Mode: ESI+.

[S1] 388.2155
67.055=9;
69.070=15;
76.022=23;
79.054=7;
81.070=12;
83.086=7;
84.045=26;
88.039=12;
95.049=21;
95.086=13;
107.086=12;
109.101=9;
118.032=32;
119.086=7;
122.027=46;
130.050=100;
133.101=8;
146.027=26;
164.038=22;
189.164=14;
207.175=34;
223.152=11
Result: Likely formula C19H33NO5S ([M+H]+, ion C19H34NO5S+). Likely class: Carboxylic acids and derivatives. Estimated probability 0.90. Retention time: 5.8 min.
Peak formulas, by exact mass: 223.152 = C14H23S+; 207.175 = C14H23O+; 189.164 = C14H21+; 164.038 = C5H10NO3S+; 146.027 = C5H8NO2S+; 133.101 = C10H13+; 130.050 = C5H8NO3+; 122.027 = C3H8NO2S+; 119.086 = C9H11+; 118.032 = C4H8NOS+; 109.101 = C8H13+; 107.086 = C8H11+; 95.086 = C7H11+; 95.049 = C6H7O+; 88.039 = C3H6NO2+; 84.045 = C4H6NO+; 83.086 = C6H11+; 81.070 = C6H9+; 79.054 = C6H7+; 76.022 = C2H6NS+; 69.070 = C5H9+; 67.055 = C5H7+
Possible structures for C19H33NO5S [M+H]+ (probability): 0.09 CCCCCCCCCC=CC(CC(=O)O)SCC(NC(C)=O)C(=O)O (in silico); 0.03 CCCCCCCCCC1CC(SCC(NC(C)=O)C(=O)O)CC(=O)O1 (in silico); 0.88 none of these

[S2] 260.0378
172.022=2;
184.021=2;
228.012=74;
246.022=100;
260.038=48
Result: Likely formula C13H9NO3S ([M+H]+, ion C13H10NO3S+). Estimated probability 0.99. Retention time: 5.8 min.
Peak formulas, by exact mass: 260.038 = precursor; 246.022 = C12H8NO3S+ loss of CH2

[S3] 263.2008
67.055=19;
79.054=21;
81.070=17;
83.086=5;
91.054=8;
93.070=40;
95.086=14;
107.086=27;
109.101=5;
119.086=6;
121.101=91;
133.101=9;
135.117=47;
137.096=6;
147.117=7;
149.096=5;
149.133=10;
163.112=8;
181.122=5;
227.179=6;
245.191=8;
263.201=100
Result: The ion is C17H27O2+. Likely class: Fatty Acyls. Estimated probability 1.00. Retention time: 5.9 min.
Peak formulas, by exact mass: 263.201 = precursor; 245.191 = C17H25O+ loss of H2O; 227.179 = C17H23+ loss of 2 H2O; 181.122 = C11H17O2+ loss of C6H10; 163.112 = C11H15O+; 149.133 = C11H17+; 149.096 = C10H13O+; 147.117 = C11H15+; 137.096 = C9H13O+; 135.117 = C10H15+; 133.101 = C10H13+; 121.101 = C9H13+; 119.086 = C9H11+; 109.101 = C8H13+; 107.086 = C8H11+; 95.086 = C7H11+; 93.070 = C7H9+; 91.054 = C7H7+; 83.086 = C6H11+; 81.070 = C6H9+; 79.054 = C6H7+; 67.055 = C5H7+

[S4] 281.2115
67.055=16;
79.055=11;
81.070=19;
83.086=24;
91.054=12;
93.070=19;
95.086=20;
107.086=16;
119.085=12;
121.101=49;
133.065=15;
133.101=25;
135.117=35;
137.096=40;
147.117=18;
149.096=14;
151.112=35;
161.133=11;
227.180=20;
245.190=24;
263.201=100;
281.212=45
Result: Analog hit: FA 18:2;O3 | [M+H-2H2O]+ | delta -12.0000 | -C. Ion formula C17H29O3+. The scaffold is a hypothesis. Retention time: 5.9 min.
Peak formulas, by exact mass: 281.212 = precursor; 263.201 = C17H27O2+ loss of H2O; 245.190 = C17H25O+ loss of 2 H2O; 227.180 = C17H23+ loss of 3 H2O; 161.133 = C12H17+; 151.112 = C10H15O+; 149.096 = C10H13O+; 147.117 = C11H15+; 137.096 = C9H13O+; 135.117 = C10H15+; 133.101 = C10H13+; 121.101 = C9H13+; 119.085 = C9H11+; 107.086 = C8H11+; 95.086 = C7H11+; 93.070 = C7H9+; 91.054 = C7H7+; 83.086 = C6H11+; 81.070 = C6H9+; 79.055 = C6H7+; 67.055 = C5H7+

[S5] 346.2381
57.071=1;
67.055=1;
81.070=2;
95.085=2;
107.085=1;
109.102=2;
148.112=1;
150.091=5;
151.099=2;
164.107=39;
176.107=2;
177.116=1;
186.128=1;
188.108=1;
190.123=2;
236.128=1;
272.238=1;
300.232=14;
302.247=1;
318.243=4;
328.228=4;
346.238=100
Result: Likely formula C21H31NO3 ([M+H]+, ion C21H32NO3+). Estimated probability 0.70. Retention time: 5.9 min.
Peak formulas, by exact mass: 346.238 = precursor; 328.228 = C21H30NO2+ loss of H2O; 318.243 = C20H32NO2+ loss of CO; 300.232 = C20H30NO+ loss of CH2O2; 190.123 = C12H16NO+; 164.107 = C10H14NO+; 150.091 = C9H12NO+; 109.102 = C8H13+; 95.085 = C7H11+; 81.070 = C6H9+

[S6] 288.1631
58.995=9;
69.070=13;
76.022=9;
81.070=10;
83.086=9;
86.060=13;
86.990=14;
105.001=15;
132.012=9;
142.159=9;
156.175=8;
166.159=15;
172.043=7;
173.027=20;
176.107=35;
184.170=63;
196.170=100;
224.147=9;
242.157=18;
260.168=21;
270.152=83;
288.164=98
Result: The ion is C14H26NO3S+. Estimated probability 0.95. Retention time: 6.0 min.
Peak formulas, by exact mass: 288.164 = precursor; 270.152 = C14H24NO2S+ loss of H2O; 260.168 = C13H26NO2S+ loss of CO; 242.157 = C13H24NOS+ loss of CH2O2; 224.147 = C13H22NS+ loss of CH2O2 + H2O; 196.170 = C12H22NO+ loss of C2H4O2S; 184.170 = C11H22NO+; 176.107 = C11H14NO+; 173.027 = C7H9O3S+; 172.043 = C7H10NO2S+; 166.159 = C11H20N+; 156.175 = C10H22N+; 142.159 = C9H20N+; 132.012 = C4H6NO2S+; 105.001 = C3H5O2S+; 86.990 = C3H3OS+; 86.060 = C4H8NO+; 83.086 = C6H11+; 81.070 = C6H9+; 76.022 = C2H6NS+; 69.070 = C5H9+; 58.995 = C2H3S+

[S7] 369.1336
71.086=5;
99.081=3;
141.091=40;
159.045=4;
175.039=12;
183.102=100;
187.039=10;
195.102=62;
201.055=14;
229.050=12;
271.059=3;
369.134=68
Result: The ion is C21H21O6+. Estimated probability 0.92. Retention time: 6.0 min.
Peak formulas, by exact mass: 369.134 = precursor; 229.050 = C13H9O4+; 201.055 = C12H9O3+; 195.102 = C11H15O3+; 187.039 = C11H7O3+; 183.102 = C10H15O3+; 175.039 = C10H7O3+; 141.091 = C8H13O2+; 71.086 = C5H11+

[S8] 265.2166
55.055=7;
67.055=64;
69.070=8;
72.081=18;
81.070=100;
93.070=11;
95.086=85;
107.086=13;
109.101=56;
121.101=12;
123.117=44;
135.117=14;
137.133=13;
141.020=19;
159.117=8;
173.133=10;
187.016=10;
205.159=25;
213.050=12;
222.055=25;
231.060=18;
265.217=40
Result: The ion is C17H29O2+. Likely class: Fatty Acyls. Estimated probability 1.00. Retention time: 6.0 min.
Peak formulas, by exact mass: 265.217 = precursor; 205.159 = C14H21O+ loss of C3H8O; 137.133 = C10H17+; 135.117 = C10H15+; 123.117 = C9H15+; 121.101 = C9H13+; 109.101 = C8H13+; 107.086 = C8H11+; 95.086 = C7H11+; 93.070 = C7H9+; 81.070 = C6H9+; 69.070 = C5H9+; 67.055 = C5H7+; 55.055 = C4H7+

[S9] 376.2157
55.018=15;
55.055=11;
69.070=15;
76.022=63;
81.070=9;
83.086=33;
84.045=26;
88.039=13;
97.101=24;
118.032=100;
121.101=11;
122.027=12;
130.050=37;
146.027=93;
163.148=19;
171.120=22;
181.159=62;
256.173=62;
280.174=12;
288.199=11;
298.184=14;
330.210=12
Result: Likely formula C18H33NO5S ([M+H]+, ion C18H34NO5S+). Likely class: Carboxylic acids and derivatives. Estimated probability 0.99. Retention time: 6.0 min.
Peak formulas, by exact mass: 330.210 = C17H32NO3S+ loss of CH2O2; 298.184 = C16H28NO2S+ loss of C2H6O3; 288.199 = C15H30NO2S+ loss of C3H4O3; 280.174 = C16H26NOS+ loss of C2H8O4; 256.173 = C14H26NOS+; 181.159 = C12H21O+; 171.120 = C10H19S+; 163.148 = C12H19+; 146.027 = C5H8NO2S+; 130.050 = C5H8NO3+; 122.027 = C3H8NO2S+; 121.101 = C9H13+; 118.032 = C4H8NOS+; 97.101 = C7H13+; 88.039 = C3H6NO2+; 84.045 = C4H6NO+; 83.086 = C6H11+; 81.070 = C6H9+; 76.022 = C2H6NS+; 69.070 = C5H9+; 55.055 = C4H7+; 55.018 = C3H3O+

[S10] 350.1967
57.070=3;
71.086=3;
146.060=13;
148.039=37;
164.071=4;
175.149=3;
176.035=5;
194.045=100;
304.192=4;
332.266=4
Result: Likely formula C19H27NO5 ([M+H]+, ion C19H28NO5+). Estimated probability 0.80. Retention time: 6.0 min.
Peak formulas, by exact mass: 304.192 = C18H26NO3+ loss of CH2O2; 194.045 = C9H8NO4+; 176.035 = C9H6NO3+; 164.071 = C9H10NO2+; 148.039 = C8H6NO2+; 146.060 = C9H8NO+

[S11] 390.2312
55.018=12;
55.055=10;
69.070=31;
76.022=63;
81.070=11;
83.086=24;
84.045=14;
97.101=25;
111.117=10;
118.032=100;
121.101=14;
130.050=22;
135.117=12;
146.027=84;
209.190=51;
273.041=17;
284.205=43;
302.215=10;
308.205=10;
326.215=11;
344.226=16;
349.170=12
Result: Likely formula C19H35NO5S ([M+H]+, ion C19H36NO5S+). Likely class: Carboxylic acids and derivatives. Estimated probability 0.99. Retention time: 6.1 min.
Peak formulas, by exact mass: 344.226 = C18H34NO3S+ loss of CH2O2; 326.215 = C18H32NO2S+ loss of CH2O2 + H2O; 308.205 = C18H30NOS+ loss of CH6O4; 302.215 = C16H32NO2S+ loss of C3H4O3; 284.205 = C16H30NOS+; 209.190 = C14H25O+; 146.027 = C5H8NO2S+; 135.117 = C10H15+; 130.050 = C5H8NO3+; 121.101 = C9H13+; 118.032 = C4H8NOS+; 111.117 = C8H15+; 97.101 = C7H13+; 84.045 = C4H6NO+; 83.086 = C6H11+; 81.070 = C6H9+; 76.022 = C2H6NS+; 69.070 = C5H9+; 55.055 = C4H7+; 55.018 = C3H3O+
Possible structures for C19H35NO5S [M+H]+ (probability): 0.11 CCCCCCCCCCCC(CC(=O)O)SCC(NC(C)=O)C(=O)O (in silico); 0.03 CCCCCCCCC(C)C(SCC(NC(C)=O)C(=O)O)C(C)C(=O)O (in silico); 0.03 CCCCCCCCCCCC(O)CC(=O)SCC(NC(C)=O)C(=O)O (in silico); 0.83 none of these

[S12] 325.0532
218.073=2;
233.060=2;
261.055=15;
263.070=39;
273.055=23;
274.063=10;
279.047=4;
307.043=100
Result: Ion formula probably C18H13O4S+. Estimated probability 0.70. Retention time: 6.1 min.
Peak formulas, by exact mass: 307.043 = C18H11O3S+ loss of H2O; 274.063 = C18H10O3+•; 263.070 = C17H11O3+ loss of CH2OS; 261.055 = C17H9O3+ loss of CH4OS

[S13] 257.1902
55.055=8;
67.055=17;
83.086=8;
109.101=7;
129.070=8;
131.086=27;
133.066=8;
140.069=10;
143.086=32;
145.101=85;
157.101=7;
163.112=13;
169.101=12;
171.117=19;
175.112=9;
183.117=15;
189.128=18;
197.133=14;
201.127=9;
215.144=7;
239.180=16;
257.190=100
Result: The ion is C18H25O+. Estimated probability 0.99. Retention time: 6.1 min.
Peak formulas, by exact mass: 257.190 = precursor; 239.180 = C18H23+ loss of H2O; 215.144 = C15H19O+ loss of C3H6; 201.127 = C14H17O+ loss of C4H8; 197.133 = C15H17+ loss of C3H8O; 189.128 = C13H17O+ loss of C5H8; 183.117 = C14H15+ loss of C4H10O; 175.112 = C12H15O+ loss of C6H10; 171.117 = C13H15+ loss of C5H10O; 169.101 = C13H13+ loss of C5H12O; 163.112 = C11H15O+ loss of C7H10; 157.101 = C12H13+; 145.101 = C11H13+; 143.086 = C11H11+; 133.066 = C9H9O+; 131.086 = C10H11+; 129.070 = C10H9+; 109.101 = C8H13+; 83.086 = C6H11+; 67.055 = C5H7+; 55.055 = C4H7+

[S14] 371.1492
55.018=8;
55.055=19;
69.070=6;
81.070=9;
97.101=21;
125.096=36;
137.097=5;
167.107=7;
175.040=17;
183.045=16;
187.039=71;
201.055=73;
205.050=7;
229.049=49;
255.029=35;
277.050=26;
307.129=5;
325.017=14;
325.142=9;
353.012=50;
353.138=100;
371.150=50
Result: Ion formula probably C21H23O6+. Estimated probability 0.89. Retention time: 6.1 min.
Peak formulas, by exact mass: 371.150 = precursor; 353.138 = C21H21O5+ loss of H2O; 229.049 = C13H9O4+; 205.050 = C11H9O4+; 201.055 = C12H9O3+; 187.039 = C11H7O3+; 183.045 = C12H7O2+; 175.040 = C10H7O3+; 167.107 = C10H15O2+; 137.097 = C9H13O+; 125.096 = C8H13O+; 97.101 = C7H13+; 81.070 = C6H9+; 69.070 = C5H9+; 55.055 = C4H7+; 55.018 = C3H3O+

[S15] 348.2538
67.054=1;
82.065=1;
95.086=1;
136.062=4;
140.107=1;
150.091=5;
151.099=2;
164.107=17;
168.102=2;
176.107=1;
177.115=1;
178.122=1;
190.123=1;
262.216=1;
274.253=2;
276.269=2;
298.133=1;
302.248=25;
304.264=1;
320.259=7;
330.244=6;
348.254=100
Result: The ion is C21H34NO3+. Estimated probability 1.00. Retention time: 6.3 min.
Peak formulas, by exact mass: 348.254 = precursor; 330.244 = C21H32NO2+ loss of H2O; 320.259 = C20H34NO2+ loss of CO; 304.264 = C20H34NO+ loss of CO2; 302.248 = C20H32NO+ loss of CH2O2; 276.269 = C19H34N+ loss of C2O3; 274.253 = C19H32N+ loss of C2H2O3; 178.122 = C11H16NO+; 176.107 = C11H14NO+; 168.102 = C9H14NO2+; 164.107 = C10H14NO+; 150.091 = C9H12NO+; 140.107 = C8H14NO+; 82.065 = C5H8N+

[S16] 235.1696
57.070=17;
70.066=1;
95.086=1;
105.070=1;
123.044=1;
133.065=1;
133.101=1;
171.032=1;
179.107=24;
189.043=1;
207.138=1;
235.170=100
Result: The ion is C15H23O2+. Estimated probability 1.00. Retention time: 6.3 min.
Peak formulas, by exact mass: 235.170 = precursor; 179.107 = C11H15O2+ loss of C4H8; 123.044 = C7H7O2+; 57.070 = C4H9+

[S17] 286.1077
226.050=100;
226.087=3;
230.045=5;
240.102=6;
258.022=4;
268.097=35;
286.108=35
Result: Likely formula C16H15NO4 ([M+H]+, ion C16H16NO4+). Estimated probability 0.78. Retention time: 6.3 min.
Peak formulas, by exact mass: 286.108 = precursor; 268.097 = C16H14NO3+ loss of H2O; 240.102 = C15H14NO2+ loss of CH2O2; 230.045 = C12H8NO4+ loss of C4H8; 226.050 = C13H8NO3+ loss of C3H8O

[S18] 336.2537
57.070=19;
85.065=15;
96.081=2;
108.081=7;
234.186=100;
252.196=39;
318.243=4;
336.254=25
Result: The ion is C20H34NO3+. Estimated probability 1.00. Retention time: 6.4 min.
Peak formulas, by exact mass: 336.254 = precursor; 318.243 = C20H32NO2+ loss of H2O; 252.196 = C15H26NO2+ loss of C5H8O; 234.186 = C15H24NO+; 108.081 = C7H10N+; 85.065 = C5H9O+; 57.070 = C4H9+

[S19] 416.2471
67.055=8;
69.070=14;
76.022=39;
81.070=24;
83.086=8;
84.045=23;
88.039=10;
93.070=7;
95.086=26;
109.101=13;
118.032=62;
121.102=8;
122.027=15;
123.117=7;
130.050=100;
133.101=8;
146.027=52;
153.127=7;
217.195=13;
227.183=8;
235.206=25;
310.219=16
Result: Likely formula C21H37NO5S ([M+H]+, ion C21H38NO5S+). Likely class: Carboxylic acids and derivatives. Estimated probability 0.89. Retention time: 6.4 min.
Peak formulas, by exact mass: 310.219 = C18H32NOS+; 235.206 = C16H27O+; 227.183 = C14H27S+; 217.195 = C16H25+; 153.127 = C10H17O+; 146.027 = C5H8NO2S+; 133.101 = C10H13+; 130.050 = C5H8NO3+; 123.117 = C9H15+; 122.027 = C3H8NO2S+; 121.102 = C9H13+; 118.032 = C4H8NOS+; 109.101 = C8H13+; 95.086 = C7H11+; 93.070 = C7H9+; 88.039 = C3H6NO2+; 84.045 = C4H6NO+; 83.086 = C6H11+; 81.070 = C6H9+; 76.022 = C2H6NS+; 69.070 = C5H9+; 67.055 = C5H7+

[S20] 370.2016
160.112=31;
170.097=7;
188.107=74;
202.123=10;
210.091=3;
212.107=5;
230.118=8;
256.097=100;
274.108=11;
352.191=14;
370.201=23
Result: The ion is C22H28NO4+. Estimated probability 0.99. Retention time: 6.5 min.
Peak formulas, by exact mass: 370.201 = precursor; 352.191 = C22H26NO3+ loss of H2O; 274.108 = C15H16NO4+ loss of C7H12; 256.097 = C15H14NO3+; 230.118 = C14H16NO2+; 212.107 = C14H14NO+; 202.123 = C13H16NO+; 188.107 = C12H14NO+; 170.097 = C12H12N+; 160.112 = C11H14N+

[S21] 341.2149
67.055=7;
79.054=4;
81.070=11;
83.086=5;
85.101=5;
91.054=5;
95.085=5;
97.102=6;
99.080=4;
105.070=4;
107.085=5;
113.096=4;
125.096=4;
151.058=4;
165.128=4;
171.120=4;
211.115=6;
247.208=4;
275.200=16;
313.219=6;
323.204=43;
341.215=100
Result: Ion formula probably C19H33O3S+. Estimated probability 0.53. Retention time: 6.6 min.
Peak formulas, by exact mass: 341.215 = precursor; 323.204 = C19H31O2S+ loss of H2O; 313.219 = C18H33O2S+ loss of CO; 275.200 = C18H27O2+ loss of CH6OS; 211.115 = C12H19OS+; 171.120 = C10H19S+; 165.128 = C11H17O+; 151.058 = C9H11S+; 125.096 = C8H13O+; 113.096 = C7H13O+; 107.085 = C8H11+; 105.070 = C8H9+; 99.080 = C6H11O+; 97.102 = C7H13+; 95.085 = C7H11+; 91.054 = C7H7+; 85.101 = C6H13+; 83.086 = C6H11+; 81.070 = C6H9+; 79.054 = C6H7+; 67.055 = C5H7+

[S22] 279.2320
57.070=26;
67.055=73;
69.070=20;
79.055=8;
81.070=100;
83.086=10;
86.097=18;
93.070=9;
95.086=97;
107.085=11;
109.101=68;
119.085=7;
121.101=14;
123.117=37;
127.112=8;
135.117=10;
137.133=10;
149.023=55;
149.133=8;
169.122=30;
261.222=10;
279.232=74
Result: C18H32O3, seen as [M+H-H2O]+: FA 18:2;O. The places of the oxygens and of any double bond are not determined. (fatty acid). Retention time: 6.8 min.
Peak formulas, by exact mass: 279.232 = precursor; 261.222 = C18H29O+ loss of H2O; 149.133 = C11H17+; 137.133 = C10H17+; 135.117 = C10H15+; 123.117 = C9H15+; 121.101 = C9H13+; 119.085 = C9H11+; 109.101 = C8H13+; 107.085 = C8H11+; 95.086 = C7H11+; 93.070 = C7H9+; 83.086 = C6H11+; 81.070 = C6H9+; 79.055 = C6H7+; 69.070 = C5H9+; 67.055 = C5H7+; 57.070 = C4H9+

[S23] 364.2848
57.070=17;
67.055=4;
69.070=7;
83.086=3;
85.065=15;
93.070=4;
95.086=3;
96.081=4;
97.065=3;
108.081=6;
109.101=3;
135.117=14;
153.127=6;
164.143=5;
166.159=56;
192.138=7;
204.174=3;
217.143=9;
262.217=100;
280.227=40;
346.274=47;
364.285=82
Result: Likely formula C22H37NO3 ([M+H]+, ion C22H38NO3+). Estimated probability 0.98. Retention time: 7.0 min.
Peak formulas, by exact mass: 364.285 = precursor; 346.274 = C22H36NO2+ loss of H2O; 280.227 = C17H30NO2+ loss of C5H8O; 262.217 = C17H28NO+; 192.138 = C12H18NO+; 166.159 = C11H20N+; 164.143 = C11H18N+; 153.127 = C10H17O+; 135.117 = C10H15+; 108.081 = C7H10N+; 96.081 = C6H10N+; 85.065 = C5H9O+; 69.070 = C5H9+; 57.070 = C4H9+

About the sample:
Species named by the depositors: Bacteria
Acquired on: Q Exactive
Sample: treatment: iron added; strain: JB182
Dataset: Cheese culture extracts 20190516
